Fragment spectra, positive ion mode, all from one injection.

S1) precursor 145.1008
(66.9940 | 13)
(72.9362 | 13)
(84.9731 | 13)
(91.0542 | 20) (C7H7+ (C4H6 lost))
(105.0698 | 52) (C8H9+ (C3H4 lost))
(117.0697 | 136) (C9H9+ (C2H4 lost))
(130.0776 | 56) (C10H10+•)
(141.0200 | 16)
(143.0856 | 25)
(145.1010 | 999) (precursor)
The ion is C11H13+. Eluted at 1020 s.

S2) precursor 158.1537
(53.0388 | 8) (C4H5+)
(57.0700 | 30) (C4H9+)
(58.0653 | 6)
(84.9597 | 19)
(95.0491 | 33)
(102.0913 | 162) (C5H12NO+ (C4H8 lost))
(105.0447 | 11)
(116.1071 | 5)
(128.0706 | 8)
(141.0004 | 26)
(143.0858 | 7)
(158.1538 | 999) (precursor)
C9H20NO+; most likely C9H19NO as [M+H]+. No structure assigned. Eluted at 1009 s.

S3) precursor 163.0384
(81.0698 | 21)
(91.0541 | 14)
(93.0698 | 32)
(95.0855 | 12)
(105.0334 | 573) (C7H5O+ (C2H2O2 lost))
(107.0855 | 85)
(116.9638 | 14)
(117.0700 | 14)
(120.9783 | 12)
(121.0648 | 29)
(121.1011 | 62)
(130.9792 | 16)
(133.0282 | 57) (C8H5O2+ (CH2O lost))
(135.0438 | 38) (C8H7O2+ (CO lost))
(135.0802 | 23)
(135.1166 | 37)
(145.0648 | 27)
(145.1010 | 26)
(163.0388 | 999) (precursor)
The ion is C9H7O3+. Eluted at 1012 s.

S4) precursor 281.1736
(57.0700 | 131) (C4H9+)
(81.0697 | 45) (C6H9+)
(95.0855 | 42) (C7H11+)
(133.1011 | 47) (C10H13+)
(135.1167 | 41) (C10H15+)
(151.1118 | 41) (C10H15O+)
(175.1482 | 48) (C13H19+)
(179.1065 | 44) (C11H15O2+)
(203.1427 | 45) (C14H19O+ (C2H6O3 lost))
(217.1586 | 57) (C15H21O+ (CH2O2 + H2O lost))
(221.0960 | 41)
(221.1533 | 74) (C14H21O2+ (C2H4O2 lost))
(235.1119 | 43)
(235.1476 | 52)
(235.1689 | 68) (C15H23O2+ (CH2O2 lost))
(245.1533 | 64) (C16H21O2+ (2 H2O lost))
(249.1469 | 46) (C15H21O3+ (CH4O lost))
(263.0702 | 54)
(263.1067 | 99)
(263.1432 | 53)
(263.1632 | 138) (C16H23O3+ (H2O lost))
(281.1736 | 999) (precursor)
The ion is C16H25O4+. Eluted at 1019 s.

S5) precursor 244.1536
(84.0807 | 331) (C5H10N+)
(121.0646 | 43) (C8H9O+)
(128.0704 | 77) (C6H10NO2+)
(144.1018 | 999) (C7H14NO2+)
(146.0227 | 93)
(165.0910 | 21)
(170.0810 | 31)
(188.0333 | 196)
(188.0765 | 115)
The ion is C12H22NO4+. Eluted at 1001 s.

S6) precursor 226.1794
(57.0700 | 51)
(67.0543 | 61)
(81.0698 | 206) (C6H9+)
(83.0855 | 193) (C6H11+)
(93.0698 | 53) (C7H9+)
(95.0854 | 173) (C7H11+)
(97.0649 | 47) (C6H9O+)
(97.1012 | 119) (C7H13+)
(100.0756 | 60) (C5H10NO+)
(107.0854 | 131) (C8H11+)
(111.0803 | 52) (C7H11O+)
(114.0912 | 62) (C6H12NO+)
(121.1010 | 130) (C9H13+)
(124.1120 | 70) (C8H14N+)
(125.0960 | 48) (C8H13O+)
(138.1275 | 46) (C9H16N+ (C4H8O2 lost))
(163.1479 | 383) (C12H19+ (CH5NO2 lost))
(173.1322 | 93) (C13H17+ (2 H2O + NH3 lost))
(180.1745 | 723) (C12H22N+ (CH2O2 lost))
(181.1585 | 168) (C12H21O+ (CH3NO lost))
(198.1850 | 156)
(226.1797 | 999) (precursor)
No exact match. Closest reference: Brassylic acid, O=C(O)CCCCCCCCCCCC(=O)O ([M+H-H2O]+ 227.1642), shifted by -0.9840 (+HN -O). That gives C13H24NO2+. The formula is firmer than the structure. Eluted at 1017 s.

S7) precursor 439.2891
(57.0337 | 31)
(59.0492 | 999) (C3H7O+)
(85.0647 | 24)
(103.0752 | 201) (C5H11O2+)
(117.0908 | 84) (C6H13O2+)
(131.0701 | 831) (C6H11O3+)
C21H43O9+; most likely C21H42O9 as [M+H]+. No structure assigned. Eluted at 1008 s.
Candidates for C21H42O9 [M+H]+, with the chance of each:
CC(O)COC(C)COC(C)COC(C)COC(C)COC(C)COC(C)C(=O)O (in silico) (17%)
CC(O)COC(C)COC(C)COC(C)COC(C)COC(C)COCCC(=O)O (8%)
other (75%)

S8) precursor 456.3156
(59.0492 | 639) (C3H7O+)
(103.0752 | 178) (C5H11O2+)
(117.0909 | 105) (C6H13O2+)
(131.0701 | 999) (C6H11O3+)
(175.1328 | 22)
(189.1120 | 21)
C21H46NO9+; most likely C21H42O9 as [M+NH4]+. No structure assigned. Class: Organooxygen compounds. Eluted at 1009 s.
Candidates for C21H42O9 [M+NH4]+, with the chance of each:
CC(O)COC(C)COC(C)COC(C)COC(C)COC(C)COC(C)C(=O)O (in silico) (15%)
CC(O)COC(C)COC(C)COC(C)COC(C)COC(C)COCCC(=O)O (5%)
other (80%)

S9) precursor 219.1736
(95.0491 | 19) (C6H7O+)
(95.0855 | 16) (C7H11+)
(121.1010 | 16) (C9H13+ (C6H10O lost))
(131.0854 | 16) (C10H11+ (C5H12O lost))
(133.1012 | 22) (C10H13+ (C5H10O lost))
(141.0002 | 19)
(145.1009 | 27) (C11H13+ (C4H10O lost))
(147.1167 | 18) (C11H15+ (C4H8O lost))
(159.0805 | 15)
(159.1166 | 56) (C12H15+ (C3H8O lost))
(161.1321 | 21) (C12H17+ (C3H6O lost))
(163.1114 | 15) (C11H15O+ (C4H8 lost))
(173.0961 | 20)
(173.1323 | 45) (C13H17+ (C2H6O lost))
(177.1272 | 19) (C12H17O+ (C3H6 lost))
(191.1431 | 17) (C13H19O+ (C2H4 lost))
(201.0908 | 31)
(201.1271 | 35)
(201.1637 | 29) (C15H21+ (H2O lost))
(203.1428 | 47) (C14H19O+ (CH4 lost))
(206.9844 | 20)
(219.1739 | 999) (precursor)
The ion is C15H23O+. Eluted at 1000 s.

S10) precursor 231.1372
(69.0699 | 109) (C5H9+)
(97.0647 | 34)
(109.1012 | 29)
(119.0854 | 37)
(133.1010 | 144) (C10H13+ (C5H6O2 lost))
(145.1009 | 33)
(147.1166 | 143) (C11H15+ (C4H4O2 lost))
(157.1009 | 66) (C12H13+ (C3H6O2 lost))
(159.1165 | 31)
(161.0959 | 999) (C11H13O+ (C4H6O lost))
(171.1166 | 92) (C13H15+ (C2H4O2 lost))
(173.1323 | 74) (C13H17+ (C2H2O2 lost))
(175.1115 | 165) (C12H15O+ (C3H4O lost))
(185.1323 | 108) (C14H17+ (CH2O2 lost))
(187.1479 | 50) (C14H19+ (CO2 lost))
(189.1271 | 139) (C13H17O+ (C2H2O lost))
(189.1636 | 45)
(190.1350 | 48)
(203.1428 | 31)
(213.1272 | 81) (C15H17O+ (H2O lost))
(213.1635 | 181)
(231.1380 | 280) (precursor)
The ion is C15H19O2+. Eluted at 1030 s.
Candidates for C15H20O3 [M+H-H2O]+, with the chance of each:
CC1=C2C(=CC(C)(C)C2O)C(=O)C(C)(O)C12CC2 (6%)
Hirsutenol A, CC1C(=O)CC2CC3=C(C(O)C(C)(C)C3=O)C21C (4%)
other (90%)

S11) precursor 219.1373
(94.0651 | 249)
(95.0854 | 78) (C7H11+)
(105.0335 | 80) (C7H5O+)
(119.0853 | 135) (C9H11+)
(121.1010 | 96) (C9H13+ (C5H6O2 lost))
(131.0855 | 97) (C10H11+ (C4H8O2 lost))
(133.1011 | 114) (C10H13+ (C4H6O2 lost))
(137.0709 | 195)
(141.0004 | 112)
(145.1010 | 183) (C11H13+ (C3H6O2 lost))
(147.1166 | 94) (C11H15+ (C3H4O2 lost))
(159.0802 | 81) (C11H11O+ (C3H8O lost))
(159.1166 | 286) (C12H15+ (C2H4O2 lost))
(161.1324 | 166) (C12H17+ (C2H2O2 lost))
(163.1113 | 77) (C11H15O+ (C3H4O lost))
(173.1324 | 322) (C13H17+ (CH2O2 lost))
(175.1482 | 80) (C13H19+ (CO2 lost))
(177.1272 | 132) (C12H17O+ (C2H2O lost))
(191.1430 | 143) (C13H19O+ (CO lost))
(201.1272 | 306) (C14H17O+ (H2O lost))
(201.1636 | 237)
(219.1378 | 999) (precursor)
The ion is C14H19O2+. Eluted at 1027 s.

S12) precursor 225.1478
(57.0700 | 999) (C4H9+)
(95.0854 | 369) (C7H11+)
(107.0854 | 255) (C8H11+)
(109.1010 | 314) (C8H13+)
(119.0854 | 320) (C9H11+)
(121.1010 | 296) (C9H13+)
(123.0800 | 295) (C8H11O+)
(137.0958 | 286) (C9H13O+ (C4H8O2 lost))
(147.0438 | 519)
(147.1165 | 295) (C11H15+ (C2H6O3 lost))
(161.1326 | 470) (C12H17+ (CH2O2 + H2O lost))
(165.1273 | 481) (C11H17O+ (C2H4O2 lost))
(168.9809 | 311)
(169.1010 | 290)
(179.1431 | 573) (C12H19O+ (CH2O2 lost))
(183.1170 | 497)
(197.0959 | 440)
(197.1323 | 434)
(207.0806 | 770)
(207.1164 | 315)
(207.1377 | 899) (C13H19O2+ (H2O lost))
(225.1480 | 987) (precursor)
The ion is C13H21O3+. Eluted at 1010 s.
Candidates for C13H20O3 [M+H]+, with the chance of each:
Methyl jasmonate, CCC=CCC1C(=O)CCC1CC(=O)OC (10%)
Cadopherone D, CCC(C)C1=C2C(=O)OCC2C(C)C(C)O1 (7%)
other (83%)

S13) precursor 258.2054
(81.0697 | 76) (C6H9+)
(83.0854 | 50) (C6H11+)
(93.0697 | 22)
(95.0855 | 51) (C7H11+)
(97.1011 | 26)
(107.0854 | 33)
(121.1009 | 39)
(163.1479 | 243) (C12H19+ (C2H9NO3 lost))
(173.1324 | 89) (C13H17+ (CH11NO3 lost))
(180.1745 | 206) (C12H22N+ (C2H6O3 lost))
(181.1583 | 134) (C12H21O+ (C2H7NO2 lost))
(183.9686 | 32)
(191.1425 | 28)
(198.1853 | 81) (C12H24NO+ (C2H4O2 lost))
(208.1691 | 32)
(209.1534 | 21)
(226.1798 | 999) (C13H24NO2+ (CH4O lost))
(227.1640 | 31)
(240.0272 | 44)
C14H28NO3+; most likely C14H27NO3 as [M+H]+. No structure assigned. Class: Fatty Acyls. Eluted at 1019 s.
Candidates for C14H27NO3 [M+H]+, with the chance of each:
COC(=O)CCCCCCCCCCCC(N)=O (in silico) (9%)
14-amino-14-oxotetradecanoic acid, NC(=O)CCCCCCCCCCCCC(=O)O (in silico) (3%)
other (88%)

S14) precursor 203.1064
(81.0698 | 32) (C6H9+)
(95.0855 | 45) (C7H11+)
(97.1011 | 31)
(107.0856 | 35) (C8H11+ (C5H4O2 lost))
(119.0854 | 85) (C9H11+ (C4H4O2 lost))
(133.0648 | 32) (C9H9O+ (C4H6O lost))
(133.1010 | 65) (C10H13+ (C3H2O2 lost))
(143.0855 | 46) (C11H11+ (C2H4O2 lost))
(145.1011 | 43) (C11H13+ (C2H2O2 lost))
(147.0441 | 29) (C9H7O2+ (C4H8 lost))
(147.0803 | 35) (C10H11O+ (C3H4O lost))
(147.1167 | 96) (C11H15+ (C2O2 lost))
(157.1012 | 89) (C12H13+ (CH2O2 lost))
(159.1167 | 88) (C12H15+ (CO2 lost))
(161.0597 | 75) (C10H9O2+ (C3H6 lost))
(161.0959 | 73) (C11H13O+ (C2H2O lost))
(161.1324 | 69)
(175.1115 | 97) (C12H15O+ (CO lost))
(175.1480 | 78)
(185.0961 | 114) (C13H13O+ (H2O lost))
(185.1324 | 98)
(203.1066 | 999) (precursor)
The ion is C13H15O2+. Eluted at 1026 s.

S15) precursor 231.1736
(69.0699 | 44) (C5H9+)
(95.0854 | 14)
(109.1011 | 13)
(119.0853 | 13)
(133.1010 | 53) (C10H13+ (C6H10O lost))
(145.1012 | 15)
(147.1166 | 39) (C11H15+ (C5H8O lost))
(157.1011 | 29) (C12H13+ (C4H10O lost))
(159.1165 | 13)
(161.0959 | 381) (C11H13O+ (C5H10 lost))
(171.1166 | 50) (C13H15+ (C3H8O lost))
(173.1322 | 24) (C13H17+ (C3H6O lost))
(175.1115 | 55) (C12H15O+ (C4H8 lost))
(185.1323 | 64) (C14H17+ (C2H6O lost))
(187.1480 | 20) (C14H19+ (C2H4O lost))
(189.1272 | 49) (C13H17O+ (C3H6 lost))
(189.1634 | 16) (C14H21+ (C2H2O lost))
(190.1352 | 14)
(203.1427 | 18) (C14H19O+ (C2H4 lost))
(213.1271 | 53)
(213.1634 | 69) (C16H21+ (H2O lost))
(231.1738 | 999) (precursor)
The ion is C16H23O+. Eluted at 1026 s.

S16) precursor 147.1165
(91.0541 | 90) (C7H7+ (C4H8 lost))
(93.0048 | 19)
(105.0697 | 141) (C8H9+ (C3H6 lost))
(119.0854 | 274) (C9H11+ (C2H4 lost))
(129.0699 | 28)
(145.1012 | 23)
(147.1167 | 999) (precursor)
The ion is C11H15+. Eluted at 1031 s.

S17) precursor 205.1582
(81.0698 | 51) (C6H9+)
(83.0490 | 59) (C5H7O+)
(83.0854 | 57) (C6H11+)
(95.0854 | 68) (C7H11+)
(107.0853 | 65) (C8H11+ (C6H10O lost))
(119.0854 | 59) (C9H11+ (C5H10O lost))
(121.1010 | 94) (C9H13+ (C5H8O lost))
(131.0853 | 66) (C10H11+ (C4H10O lost))
(135.0805 | 53) (C9H11O+ (C5H10 lost))
(135.1168 | 53) (C10H15+ (C4H6O lost))
(141.0003 | 58)
(145.1010 | 157) (C11H13+ (C3H8O lost))
(147.1167 | 107) (C11H15+ (C3H6O lost))
(149.0963 | 96) (C10H13O+ (C4H8 lost))
(149.1323 | 55) (C11H17+ (C3H4O lost))
(159.1167 | 181) (C12H15+ (C2H6O lost))
(161.1322 | 65) (C12H17+ (C2H4O lost))
(163.1113 | 80) (C11H15O+ (C3H6 lost))
(177.1270 | 54) (C12H17O+ (C2H4 lost))
(187.1115 | 172)
(187.1479 | 184) (C14H19+ (H2O lost))
(205.1585 | 999) (precursor)
The ion is C14H21O+. Eluted at 1008 s.

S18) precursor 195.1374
(81.0698 | 157) (C6H9+)
(89.0596 | 965)
(93.0699 | 146) (C7H9+)
(95.0853 | 145) (C7H11+)
(107.0853 | 208) (C8H11+ (C4H8O2 lost))
(109.1010 | 111) (C8H13+ (C4H6O2 lost))
(121.1010 | 209) (C9H13+ (C3H6O2 lost))
(133.0857 | 222)
(135.0803 | 115) (C9H11O+ (C3H8O lost))
(135.1166 | 745) (C10H15+ (C2H4O2 lost))
(139.0751 | 171) (C8H11O2+ (C4H8 lost))
(149.0956 | 118) (C10H13O+ (C2H6O lost))
(149.1323 | 480) (C11H17+ (CH2O2 lost))
(159.1166 | 107) (C12H15+ (2 H2O lost))
(163.0387 | 338)
(163.0751 | 196)
(167.0856 | 125)
(167.1432 | 124) (C11H19O+ (CO lost))
(177.0909 | 257)
(177.1273 | 460) (C12H17O+ (H2O lost))
(181.0708 | 102)
(195.1377 | 999) (precursor)
C12H19O2+; most likely C12H18O2 as [M+H]+. No structure assigned. Eluted at 1021 s.

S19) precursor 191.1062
(91.0541 | 46) (C7H7+)
(95.0855 | 54) (C7H11+ (C5H4O2 lost))
(105.0697 | 50) (C8H9+ (C4H6O2 lost))
(107.0854 | 85) (C8H11+ (C4H4O2 lost))
(119.0854 | 43) (C9H11+ (C3H4O2 lost))
(121.0647 | 47) (C8H9O+ (C4H6O lost))
(121.1008 | 74) (C9H13+ (C3H2O2 lost))
(131.0854 | 95) (C10H11+ (C2H4O2 lost))
(133.1010 | 82) (C10H13+ (C2H2O2 lost))
(135.0803 | 57) (C9H11O+ (C3H4O lost))
(135.1166 | 100) (C10H15+ (C2O2 lost))
(145.1010 | 320) (C11H13+ (CH2O2 lost))
(147.1166 | 81) (C11H15+ (CO2 lost))
(149.0599 | 65) (C9H9O2+ (C3H6 lost))
(149.0958 | 77) (C10H13O+ (C2H2O lost))
(149.1323 | 67)
(161.1324 | 53)
(163.0752 | 43) (C10H11O2+ (C2H4 lost))
(163.1115 | 49) (C11H15O+ (CO lost))
(173.0959 | 627) (C12H13O+ (H2O lost))
(173.1323 | 203)
(191.1065 | 999) (precursor)
The ion is C12H15O2+. Eluted at 1014 s.

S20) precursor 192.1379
(72.0444 | 14)
(100.0756 | 39) (C5H10NO+ (C7H8 lost))
(119.0491 | 431) (C8H7O+ (C4H11N lost))
(132.0651 | 9)
(133.1011 | 9)
(134.1045 | 12)
(146.1045 | 19)
(150.0913 | 10)
(163.9769 | 20)
(164.1434 | 11)
(174.0994 | 24)
(174.1357 | 9)
(192.1381 | 999) (precursor)
The ion is C12H18NO+. Eluted at 1001 s.

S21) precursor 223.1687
(81.0699 | 188) (C6H9+)
(93.0699 | 221) (C7H9+)
(95.0854 | 277) (C7H11+)
(107.0855 | 220) (C8H11+)
(109.1011 | 197) (C8H13+)
(121.1011 | 284) (C9H13+)
(135.1166 | 259) (C10H15+ (C4H8O2 lost))
(145.1010 | 198) (C11H13+ (C3H10O2 lost))
(149.0230 | 310)
(149.0962 | 181) (C10H13O+ (C4H10O lost))
(149.1325 | 178) (C11H17+ (C3H6O2 lost))
(151.1116 | 257) (C10H15O+ (C4H8O lost))
(159.1167 | 194) (C12H15+ (C2H8O2 lost))
(163.1116 | 308) (C11H15O+ (C3H8O lost))
(163.1480 | 323) (C12H19+ (C2H4O2 lost))
(177.1272 | 254) (C12H17O+ (C2H6O lost))
(177.1638 | 204) (C13H21+ (CH2O2 lost))
(187.1481 | 210) (C14H19+ (2 H2O lost))
(195.0808 | 196)
(205.1225 | 272)
(205.1585 | 999) (C14H21O+ (H2O lost))
(223.1686 | 992) (precursor)
The ion is C14H23O2+. Eluted at 1000 s.

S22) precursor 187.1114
(55.0543 | 18) (C4H7+)
(69.0335 | 74) (C4H5O+)
(81.0698 | 61) (C6H9+)
(88.0214 | 23)
(91.0542 | 98) (C7H7+ (C6H8O lost))
(105.0333 | 22) (C7H5O+ (C6H10 lost))
(105.0698 | 23) (C8H9+ (C5H6O lost))
(109.0647 | 175) (C7H9O+ (C6H6 lost))
(109.1010 | 37)
(117.0697 | 21) (C9H9+ (C4H6O lost))
(119.0853 | 17) (C9H11+ (C4H4O lost))
(129.0697 | 37) (C10H9+ (C3H6O lost))
(131.0489 | 55) (C9H7O+ (C4H8 lost))
(131.0855 | 60) (C10H11+ (C3H4O lost))
(143.0854 | 14) (C11H11+ (C2H4O lost))
(145.0647 | 24) (C10H9O+ (C3H6 lost))
(145.1011 | 168) (C11H13+ (C2H2O lost))
(159.0699 | 18)
(159.0803 | 33) (C11H11O+ (C2H4 lost))
(159.1167 | 128) (C12H15+ (CO lost))
(169.1010 | 45) (C13H13+ (H2O lost))
(187.1116 | 999) (precursor)
The ion is C13H15O+. Eluted at 1005 s.

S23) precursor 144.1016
(84.0443 | 21)
(84.0807 | 869) (C5H10N+ (C2H4O2 lost))
(102.1275 | 23)
(144.1018 | 999) (precursor)
The ion is C7H14NO2+. Eluted at 1002 s.

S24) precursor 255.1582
(57.0700 | 137) (C4H9+)
(95.0854 | 30)
(105.0334 | 90) (C7H5O+)
(109.1011 | 77) (C8H13+)
(125.0595 | 49) (C7H9O2+)
(135.0801 | 29)
(137.0958 | 39)
(139.0752 | 320) (C8H11O2+)
(149.1323 | 56) (C11H17+)
(151.1481 | 53) (C11H19+)
(167.1429 | 47) (C11H19O+ (C3H4O3 lost))
(181.0856 | 47) (C10H13O3+ (C4H10O lost))
(191.1426 | 43) (C13H19O+ (CH2O2 + H2O lost))
(193.1585 | 40) (C13H21O+ (CH2O3 lost))
(195.1164 | 28)
(195.1378 | 999) (C12H19O2+ (C2H4O2 lost))
(209.0958 | 180)
(209.1322 | 46)
(213.1271 | 29)
(237.1270 | 33)
(237.1479 | 25)
(255.1576 | 102) (precursor)
The ion is C14H23O4+. Eluted at 1016 s.

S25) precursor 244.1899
(81.0700 | 54) (C6H9+)
(83.0856 | 51) (C6H11+)
(89.0599 | 33)
(95.0856 | 35)
(97.1012 | 27)
(105.0336 | 40) (C7H5O+)
(109.1014 | 33)
(121.0650 | 70) (C8H9O+)
(163.1480 | 151) (C12H19+ (CH7NO3 lost))
(165.0910 | 37)
(173.1329 | 41) (C13H17+ (H9NO3 lost))
(180.1745 | 269) (C12H22N+ (CH2O2 + H2O lost))
(181.1590 | 75) (C12H21O+ (CH5NO2 lost))
(184.1149 | 140)
(188.0332 | 28)
(198.1360 | 29)
(198.1857 | 70) (C12H24NO+ (CH2O2 lost))
(206.9788 | 113)
(208.1690 | 41) (C13H22NO+ (2 H2O lost))
(226.1250 | 126)
(226.1796 | 999) (C13H24NO2+ (H2O lost))
(244.1907 | 27) (precursor)
C13H26NO3+; most likely C13H25NO3 as [M+H]+. No structure assigned. Eluted at 1016 s.
Candidates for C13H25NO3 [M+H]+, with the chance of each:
13-amino-13-oxotridecanoic acid, NC(=O)CCCCCCCCCCCC(=O)O (in silico) (21%)
other (79%)

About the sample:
Mass spectrometer: Q Exactive HF
Run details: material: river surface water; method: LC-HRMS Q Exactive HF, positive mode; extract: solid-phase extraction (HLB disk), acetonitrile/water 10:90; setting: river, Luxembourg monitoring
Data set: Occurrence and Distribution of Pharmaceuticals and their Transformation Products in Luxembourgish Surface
